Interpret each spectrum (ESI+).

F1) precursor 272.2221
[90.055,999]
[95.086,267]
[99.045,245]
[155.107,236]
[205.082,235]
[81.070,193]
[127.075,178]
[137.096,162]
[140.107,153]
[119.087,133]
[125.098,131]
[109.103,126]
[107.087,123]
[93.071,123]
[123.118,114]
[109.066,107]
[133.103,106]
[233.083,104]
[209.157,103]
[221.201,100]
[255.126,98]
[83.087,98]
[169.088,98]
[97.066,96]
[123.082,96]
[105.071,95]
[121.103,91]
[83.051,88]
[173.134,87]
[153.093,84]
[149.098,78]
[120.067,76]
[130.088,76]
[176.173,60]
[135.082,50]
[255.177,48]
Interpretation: Ion C15H30NO3+, likely [M+H]+ of C15H29NO3; structure open. Observed at 3.0 min.
Peaks:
- 81.070 = C6H9+
- 90.055 = C3H8NO2+
- 95.086 = C7H11+
- 99.045 = C5H7O2+
- 127.075 = C7H11O2+
- 135.082 = C9H11O+
- 137.096 = C9H13O+
- 140.107 = C8H14NO+
- 155.107 = C9H15O2+

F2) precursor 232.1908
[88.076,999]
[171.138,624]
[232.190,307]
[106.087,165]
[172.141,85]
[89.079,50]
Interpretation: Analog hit: Lauryl diethanolamide | CCCCCCCCCCCC(=O)N(CCO)CCO | [M+H]+ | delta -56.0626 | -C4H8. (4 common, 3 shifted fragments) So [M+H]+ of C12H25NO3. Most simply C4H8 fewer (shorter chain), position undetermined. The scaffold is a hypothesis. Observed at 3.3 min.
Peaks:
- 88.076 = C4H10NO+
- 106.087 = C4H12NO2+
- 171.138 = C10H19O2+ (loss of C2H7NO)
- 232.190 = C12H26NO3+ precursor

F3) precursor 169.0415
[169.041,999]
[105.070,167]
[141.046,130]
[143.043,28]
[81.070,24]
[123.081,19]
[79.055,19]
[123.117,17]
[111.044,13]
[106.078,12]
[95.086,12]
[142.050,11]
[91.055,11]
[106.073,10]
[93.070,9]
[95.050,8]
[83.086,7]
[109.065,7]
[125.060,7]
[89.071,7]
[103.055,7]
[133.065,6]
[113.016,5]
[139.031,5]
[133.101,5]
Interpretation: Ion C9H10ClO+, likely [M+H]+ of C9H9ClO; structure open. Observed at 3.3 min.
Peaks:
- 79.055 = C6H7+ (loss of C3H3ClO)
- 81.070 = C6H9+ (loss of C3HClO)
- 91.055 = C7H7+ (loss of C2H3ClO)
- 93.070 = C7H9+ (loss of C2HClO)
- 95.050 = C6H7O+ (loss of C3H3Cl)
- 105.070 = C8H9+ (loss of CHClO)
- 109.065 = C7H9O+ (loss of C2HCl)
- 141.046 = C8H10Cl+ (loss of CO)
- 169.041 = C9H10ClO+ precursor

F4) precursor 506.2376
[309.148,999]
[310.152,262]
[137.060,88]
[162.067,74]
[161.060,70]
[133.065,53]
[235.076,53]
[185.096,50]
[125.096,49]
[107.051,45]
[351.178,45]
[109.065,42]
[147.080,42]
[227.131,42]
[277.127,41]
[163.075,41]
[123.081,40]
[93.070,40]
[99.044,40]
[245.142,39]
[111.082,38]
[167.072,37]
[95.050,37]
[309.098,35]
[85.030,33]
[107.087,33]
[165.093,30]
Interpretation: Ion C26H36NO9+, likely [M+NH4]+ of C26H32O9; structure open. Observed at 3.6 min.
Peaks:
- 109.065 = C7H9O+
- 123.081 = C8H11O+
- 125.096 = C8H13O+
- 133.065 = C9H9O+
- 137.060 = C8H9O2+
- 147.080 = C10H11O+
- 161.060 = C10H9O2+
- 163.075 = C10H11O2+
- 185.096 = C13H13O+
- 235.076 = C16H11O2+
- 309.148 = C20H21O3+

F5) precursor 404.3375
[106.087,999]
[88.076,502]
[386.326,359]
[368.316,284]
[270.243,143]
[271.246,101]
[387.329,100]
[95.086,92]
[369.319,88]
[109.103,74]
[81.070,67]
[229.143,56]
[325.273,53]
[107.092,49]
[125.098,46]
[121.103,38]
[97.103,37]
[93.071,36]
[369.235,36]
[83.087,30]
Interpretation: Ion C22H46NO5+, likely [M+H]+ of C22H45NO5; structure open. Observed at 4.6 min.
Peaks:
- 81.070 = C6H9+
- 88.076 = C4H10NO+
- 95.086 = C7H11+
- 106.087 = C4H12NO2+
- 270.243 = C16H32NO2+
- 325.273 = C20H37O3+ (loss of C2H9NO2)
- 368.316 = C22H42NO3+ (loss of 2 H2O)
- 386.326 = C22H44NO4+ (loss of H2O)
Ranked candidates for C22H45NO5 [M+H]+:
- CCCCCCCCC(O)C(O)CCCCCCCC(=O)N(CCO)CCO (in silico) 0.15
- not listed 0.85

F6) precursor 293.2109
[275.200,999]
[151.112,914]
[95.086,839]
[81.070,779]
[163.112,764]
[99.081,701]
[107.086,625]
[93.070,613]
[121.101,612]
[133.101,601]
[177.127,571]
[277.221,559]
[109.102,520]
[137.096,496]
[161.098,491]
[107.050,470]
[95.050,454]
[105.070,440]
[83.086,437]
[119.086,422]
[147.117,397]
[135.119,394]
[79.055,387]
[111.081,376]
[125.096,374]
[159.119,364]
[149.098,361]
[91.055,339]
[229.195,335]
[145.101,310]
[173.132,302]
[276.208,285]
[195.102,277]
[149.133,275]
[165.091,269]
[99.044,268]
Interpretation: Unassigned. Observed at 4.7 min.

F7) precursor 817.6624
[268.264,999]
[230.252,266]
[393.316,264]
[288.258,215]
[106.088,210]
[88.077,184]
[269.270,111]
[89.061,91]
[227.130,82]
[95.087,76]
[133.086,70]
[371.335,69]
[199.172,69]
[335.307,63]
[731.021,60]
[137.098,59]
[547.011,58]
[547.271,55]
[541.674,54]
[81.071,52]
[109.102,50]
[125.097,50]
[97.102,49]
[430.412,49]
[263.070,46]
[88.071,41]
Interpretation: Unassigned. Observed at 4.9 min.

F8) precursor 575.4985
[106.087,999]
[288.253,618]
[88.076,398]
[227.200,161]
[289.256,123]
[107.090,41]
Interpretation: Composition C32H67N2O6+; not identified further. Likely class: Fatty Acyls. Observed at 4.9 min.
Peaks:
- 88.076 = C4H10NO+
- 106.087 = C4H12NO2+
- 227.200 = C14H27O2+
- 288.253 = C16H34NO3+

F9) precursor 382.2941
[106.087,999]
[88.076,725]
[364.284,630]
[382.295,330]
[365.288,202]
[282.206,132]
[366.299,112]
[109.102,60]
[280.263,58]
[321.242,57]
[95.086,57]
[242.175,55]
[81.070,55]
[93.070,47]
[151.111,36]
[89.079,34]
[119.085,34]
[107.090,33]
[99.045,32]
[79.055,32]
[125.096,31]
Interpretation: Composition C22H40NO4+; not identified further. Likely class: Fatty Acyls. Observed at 4.9 min.
Peaks:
- 81.070 = C6H9+
- 88.076 = C4H10NO+
- 93.070 = C7H9+
- 95.086 = C7H11+
- 106.087 = C4H12NO2+
- 109.102 = C8H13+
- 242.175 = C13H24NO3+
- 280.263 = C18H34NO+
- 282.206 = C16H28NO3+
- 321.242 = C20H33O3+ (loss of C2H7NO)
- 364.284 = C22H38NO3+ (loss of H2O)
- 382.295 = C22H40NO4+ precursor

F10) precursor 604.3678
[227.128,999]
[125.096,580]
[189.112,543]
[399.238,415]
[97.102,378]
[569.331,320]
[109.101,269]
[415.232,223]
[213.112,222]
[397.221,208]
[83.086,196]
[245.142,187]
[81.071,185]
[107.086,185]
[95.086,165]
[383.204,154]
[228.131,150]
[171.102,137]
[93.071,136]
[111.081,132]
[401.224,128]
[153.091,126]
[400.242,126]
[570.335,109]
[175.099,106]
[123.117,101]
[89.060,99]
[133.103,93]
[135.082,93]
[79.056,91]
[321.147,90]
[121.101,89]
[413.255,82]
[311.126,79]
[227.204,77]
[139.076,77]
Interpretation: Ion C30H54NO11+, likely [M+NH4]+ of C30H50O11; structure open. Observed at 5.0 min.
Peaks:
- 81.071 = C6H9+
- 83.086 = C6H11+
- 89.060 = C4H9O2+
- 95.086 = C7H11+
- 97.102 = C7H13+
- 107.086 = C8H11+
- 109.101 = C8H13+
- 111.081 = C7H11O+
- 121.101 = C9H13+
- 123.117 = C9H15+
- 125.096 = C8H13O+
- 139.076 = C8H11O2+
- 153.091 = C9H13O2+
- 171.102 = C9H15O3+
- 175.099 = C11H13NO+•
- 189.112 = C9H17O4+
- 213.112 = C11H17O4+
- 227.128 = C12H19O4+
- 245.142 = C15H19NO2+•
- 397.221 = C21H33O7+
- 399.238 = C21H35O7+
- 413.255 = C22H37O7+
- 415.232 = C21H35O8+
- 569.331 = C30H49O10+ (loss of H2O + NH3)

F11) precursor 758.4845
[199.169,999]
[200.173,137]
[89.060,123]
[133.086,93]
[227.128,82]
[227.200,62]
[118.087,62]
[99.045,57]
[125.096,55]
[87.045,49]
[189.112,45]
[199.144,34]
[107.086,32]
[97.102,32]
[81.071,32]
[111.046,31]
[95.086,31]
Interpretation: Ion C36H72NO15+, likely [M+NH4]+ of C36H68O15; structure open. Observed at 5.1 min.
Peaks:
- 87.045 = C4H7O2+
- 89.060 = C4H9O2+
- 99.045 = C5H7O2+
- 125.096 = C8H13O+
- 133.086 = C6H13O3+
- 189.112 = C9H17O4+
- 199.169 = C12H23O2+
- 227.128 = C12H19O4+
- 227.200 = C14H27O2+
Ranked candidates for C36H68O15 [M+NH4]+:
- CCCCCCCCCC(=O)OCCOCCOCCOCCOCCOCCOCCOCCOCCOCCOC(=O)CCCCC(=O)O 0.43
- not listed 0.57

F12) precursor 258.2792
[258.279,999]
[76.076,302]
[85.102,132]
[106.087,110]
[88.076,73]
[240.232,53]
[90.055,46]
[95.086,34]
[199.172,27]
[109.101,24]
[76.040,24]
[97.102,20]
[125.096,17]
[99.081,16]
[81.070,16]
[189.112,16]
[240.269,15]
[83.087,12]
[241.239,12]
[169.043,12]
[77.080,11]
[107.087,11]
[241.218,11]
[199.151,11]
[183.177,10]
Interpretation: Composition C16H36NO+; not identified further. Observed at 5.1 min.
Peaks:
- 76.076 = C3H10NO+
- 81.070 = C6H9+
- 85.102 = C6H13+
- 88.076 = C4H10NO+
- 95.086 = C7H11+
- 97.102 = C7H13+
- 99.081 = C6H11O+
- 109.101 = C8H13+
- 240.269 = C16H34N+ (loss of H2O)
- 258.279 = C16H36NO+ precursor

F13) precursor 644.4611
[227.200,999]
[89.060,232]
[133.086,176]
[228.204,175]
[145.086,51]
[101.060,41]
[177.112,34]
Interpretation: Ion C31H66NO12+, likely [M+NH4]+ of C31H62O12; structure open. Observed at 5.2 min.
Peaks:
- 89.060 = C4H9O2+
- 101.060 = C5H9O2+
- 133.086 = C6H13O3+
- 145.086 = C7H13O3+
- 227.200 = C14H27O2+
Ranked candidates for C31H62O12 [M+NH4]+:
- CCCCCCCCCCCC(=O)OCCOCCOCCOCCOCCOCCOCCOCCOCC(O)CO 0.21
- CCCCCCCCCCCC(=O)OCCOCCOCCOCCOCC(O)COCCOCCOCCOCCO (in silico) 0.06
- CCCCCCCCCCCC(=O)OCCOCC(O)COCCOCCOCCOCCOCCOCCOCCO (in silico) 0.05
- not listed 0.68

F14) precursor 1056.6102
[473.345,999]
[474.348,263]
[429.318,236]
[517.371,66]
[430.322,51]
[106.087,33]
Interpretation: No confident match or formula. Observed at 5.4 min.

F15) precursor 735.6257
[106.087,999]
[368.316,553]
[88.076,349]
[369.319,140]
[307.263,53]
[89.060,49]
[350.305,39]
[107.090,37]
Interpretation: Composition C44H83N2O6+; not identified further. Likely class: Fatty Acyls. Observed at 5.5 min.
Peaks:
- 88.076 = C4H10NO+
- 106.087 = C4H12NO2+
- 307.263 = C20H35O2+
- 368.316 = C22H42NO3+

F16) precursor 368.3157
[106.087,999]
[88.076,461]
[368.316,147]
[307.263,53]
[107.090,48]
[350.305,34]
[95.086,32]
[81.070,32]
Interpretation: Composition C22H42NO3+; not identified further. Observed at 5.5 min.
Peaks:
- 88.076 = C4H10NO+
- 106.087 = C4H12NO2+
- 307.263 = C20H35O2+ (loss of C2H7NO)
- 368.316 = C22H42NO3+ precursor

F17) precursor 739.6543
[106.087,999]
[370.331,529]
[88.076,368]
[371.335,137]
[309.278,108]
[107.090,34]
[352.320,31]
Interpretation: Composition C44H87N2O6+; not identified further. Observed at 5.6 min.
Peaks:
- 88.076 = C4H10NO+
- 106.087 = C4H12NO2+
- 309.278 = C20H37O2+
- 370.331 = C22H44NO3+

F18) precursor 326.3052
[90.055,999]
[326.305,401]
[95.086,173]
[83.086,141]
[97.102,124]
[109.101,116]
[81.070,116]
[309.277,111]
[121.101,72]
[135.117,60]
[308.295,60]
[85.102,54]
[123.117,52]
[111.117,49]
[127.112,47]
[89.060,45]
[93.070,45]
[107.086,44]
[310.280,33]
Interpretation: Composition C20H40NO2+; not identified further. Observed at 5.7 min.
Peaks:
- 81.070 = C6H9+
- 83.086 = C6H11+
- 85.102 = C6H13+
- 90.055 = C3H8NO2+
- 93.070 = C7H9+
- 95.086 = C7H11+
- 97.102 = C7H13+
- 107.086 = C8H11+
- 109.101 = C8H13+
- 111.117 = C8H15+
- 121.101 = C9H13+
- 123.117 = C9H15+
- 127.112 = C8H15O+
- 135.117 = C10H15+
- 308.295 = C20H38NO+ (loss of H2O)
- 326.305 = C20H40NO2+ precursor

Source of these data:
Listed for the study as a whole: Homo sapiens, environmental samples
Instrument: Orbitrap (Q-Exactive)
Preparation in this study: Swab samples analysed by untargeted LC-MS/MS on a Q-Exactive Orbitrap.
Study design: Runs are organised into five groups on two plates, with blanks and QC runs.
Sample: material: swab
